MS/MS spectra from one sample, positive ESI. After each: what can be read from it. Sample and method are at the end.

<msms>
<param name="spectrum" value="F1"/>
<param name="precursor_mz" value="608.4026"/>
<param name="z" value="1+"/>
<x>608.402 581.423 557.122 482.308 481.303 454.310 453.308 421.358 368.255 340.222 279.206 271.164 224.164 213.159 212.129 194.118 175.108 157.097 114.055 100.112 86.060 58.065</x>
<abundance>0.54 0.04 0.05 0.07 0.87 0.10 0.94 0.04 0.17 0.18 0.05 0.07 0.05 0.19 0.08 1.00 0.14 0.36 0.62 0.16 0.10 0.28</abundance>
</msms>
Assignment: Likely formula C31H53N5O7 ([M+H]+, ion C31H54N5O7+). Observed at 0.1 min.
Chance of each structure for C31H53N5O7 [M+H]+: CCC(C)C1NC(=O)C2CCCN2C(=O)C(C(C)CC)OC(=O)CCNC(=O)C(C)N(C)C(=O)C(C(C)CC)N(C)C1=O, p=7% | CCC(C)C1N=C(O)C2CCCN2C(=O)C(CC(C)C)OC(=O)CCN=C(O)C(C)N(C)C(=O)C(C(C)CC)N(C)C1=O, p=6% | something else, p=87%
Fragment ions: 58.065 C3H8N+ | 86.060 C4H8NO+ | 100.112 C6H14N+ | 114.055 C5H8NO2+ | 157.097 C7H13N2O2+ | 175.108 C7H15N2O3+ | 194.118 C11H16NO2+ | 213.159 C11H21N2O2+ | 224.164 C13H22NO2+ | 279.206 C16H27N2O2+ | 340.222 C17H30N3O4+ | 368.255 C19H34N3O4+ | 421.358 C29H45N2+ loss of C2H9N3O7 | 453.308 C23H41N4O5+ loss of C8H13NO2 | 481.303 C24H41N4O6+ loss of C7H13NO | 608.402 precursor

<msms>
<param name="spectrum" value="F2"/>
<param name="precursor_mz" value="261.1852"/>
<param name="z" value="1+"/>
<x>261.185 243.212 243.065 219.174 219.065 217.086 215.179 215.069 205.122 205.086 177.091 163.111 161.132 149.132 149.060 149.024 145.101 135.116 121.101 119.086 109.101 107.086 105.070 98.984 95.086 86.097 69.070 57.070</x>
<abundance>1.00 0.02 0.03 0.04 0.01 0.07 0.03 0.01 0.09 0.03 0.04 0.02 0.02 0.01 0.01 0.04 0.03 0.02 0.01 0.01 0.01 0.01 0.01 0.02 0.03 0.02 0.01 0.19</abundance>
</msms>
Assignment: Composition C17H25O2+; not identified further. Observed at 0.1 min.
Fragment ions: 57.070 C4H9+ | 69.070 C5H9+ loss of C12H16O2 | 95.086 C7H11+ loss of C10H14O2 | 105.070 C8H9+ loss of C9H16O2 | 107.086 C8H11+ loss of C9H14O2 | 109.101 C8H13+ loss of C9H12O2 | 119.086 C9H11+ loss of C8H14O2 | 121.101 C9H13+ loss of C8H12O2 | 135.116 C10H15+ loss of C7H10O2 | 145.101 C11H13+ loss of C6H12O2 | 149.060 C9H9O2+ loss of C8H16 | 149.132 C11H17+ loss of C6H8O2 | 161.132 C12H17+ loss of C5H8O2 | 163.111 C11H15O+ loss of C6H10O | 177.091 C11H13O2+ loss of C6H12 | 205.122 C13H17O2+ loss of C4H8 | 215.179 C16H23+ loss of CH2O2 | 219.174 C15H23O+ loss of C2H2O | 261.185 precursor

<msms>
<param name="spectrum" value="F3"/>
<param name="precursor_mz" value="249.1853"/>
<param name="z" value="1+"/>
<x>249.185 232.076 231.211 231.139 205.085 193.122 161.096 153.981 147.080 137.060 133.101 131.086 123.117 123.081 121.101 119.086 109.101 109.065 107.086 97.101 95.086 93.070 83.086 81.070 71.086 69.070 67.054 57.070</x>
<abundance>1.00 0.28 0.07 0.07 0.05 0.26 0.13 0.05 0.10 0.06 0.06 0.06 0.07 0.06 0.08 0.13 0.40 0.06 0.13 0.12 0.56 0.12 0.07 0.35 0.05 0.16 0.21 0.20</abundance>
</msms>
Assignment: Composition C16H25O2+; not identified further. Observed at 0.2 min.
Fragment ions: 57.070 C4H9+ loss of C12H16O2 | 67.054 C5H7+ loss of C11H18O2 | 69.070 C5H9+ loss of C11H16O2 | 71.086 C5H11+ loss of C11H14O2 | 81.070 C6H9+ loss of C10H16O2 | 83.086 C6H11+ loss of C10H14O2 | 93.070 C7H9+ loss of C9H16O2 | 95.086 C7H11+ loss of C9H14O2 | 97.101 C7H13+ loss of C9H12O2 | 107.086 C8H11+ loss of C8H14O2 | 109.065 C7H9O+ loss of C9H16O | 109.101 C8H13+ loss of C8H12O2 | 119.086 C9H11+ loss of C7H14O2 | 121.101 C9H13+ loss of C7H12O2 | 123.081 C8H11O+ loss of C8H14O | 123.117 C9H15+ loss of C7H10O2 | 131.086 C10H11+ loss of C6H14O2 | 133.101 C10H13+ loss of C6H12O2 | 137.060 C8H9O2+ loss of C8H16 | 147.080 C10H11O+ loss of C6H14O | 161.096 C11H13O+ loss of C5H12O | 193.122 C12H17O2+ loss of C4H8 | 249.185 precursor

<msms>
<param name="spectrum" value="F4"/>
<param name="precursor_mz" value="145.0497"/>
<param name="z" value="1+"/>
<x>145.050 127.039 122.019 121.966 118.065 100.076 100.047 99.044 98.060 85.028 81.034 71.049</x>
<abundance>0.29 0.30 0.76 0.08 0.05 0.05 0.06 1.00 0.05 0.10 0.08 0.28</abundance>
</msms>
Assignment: Composition C6H9O4+; not identified further. Observed at 0.3 min.
Fragment ions: 71.049 C4H7O+ loss of C2H2O3 | 81.034 C5H5O+ loss of CH2O2 + H2O | 85.028 C4H5O2+ loss of C2H4O2 | 99.044 C5H7O2+ loss of CH2O2 | 127.039 C6H7O3+ loss of H2O | 145.050 precursor

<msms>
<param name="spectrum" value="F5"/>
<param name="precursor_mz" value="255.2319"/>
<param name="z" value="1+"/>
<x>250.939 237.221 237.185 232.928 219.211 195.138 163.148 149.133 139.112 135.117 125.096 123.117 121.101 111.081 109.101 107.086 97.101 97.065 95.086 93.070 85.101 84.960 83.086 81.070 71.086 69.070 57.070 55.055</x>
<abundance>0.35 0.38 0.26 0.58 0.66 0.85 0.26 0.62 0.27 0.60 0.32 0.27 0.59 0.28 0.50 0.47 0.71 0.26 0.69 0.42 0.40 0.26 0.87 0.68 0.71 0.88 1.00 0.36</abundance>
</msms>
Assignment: Composition C16H31O2+; not identified further. Observed at 0.3 min.
Fragment ions: 55.055 C4H7+ | 57.070 C4H9+ loss of C12H22O2 | 69.070 C5H9+ loss of C11H22O2 | 71.086 C5H11+ loss of C11H20O2 | 81.070 C6H9+ loss of C10H22O2 | 83.086 C6H11+ loss of C10H20O2 | 85.101 C6H13+ loss of C10H18O2 | 93.070 C7H9+ loss of C9H22O2 | 95.086 C7H11+ loss of C9H20O2 | 97.065 C6H9O+ loss of C10H22O | 97.101 C7H13+ loss of C9H18O2 | 107.086 C8H11+ loss of C8H20O2 | 109.101 C8H13+ loss of C8H18O2 | 111.081 C7H11O+ loss of C9H20O | 121.101 C9H13+ loss of C7H18O2 | 123.117 C9H15+ loss of C7H16O2 | 125.096 C8H13O+ loss of C8H18O | 135.117 C10H15+ loss of C6H16O2 | 139.112 C9H15O+ loss of C7H16O | 219.211 C16H27+ loss of 2 H2O | 237.221 C16H29O+ loss of H2O

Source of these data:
Instrument: Q Exactive
Study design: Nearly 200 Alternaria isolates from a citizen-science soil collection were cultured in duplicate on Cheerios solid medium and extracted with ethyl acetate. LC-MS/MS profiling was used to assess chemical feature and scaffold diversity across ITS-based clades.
Extract: ethyl acetate
Run type: standard
Method: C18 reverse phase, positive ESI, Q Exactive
Project: Chemical and Genetic Fungal Diversity
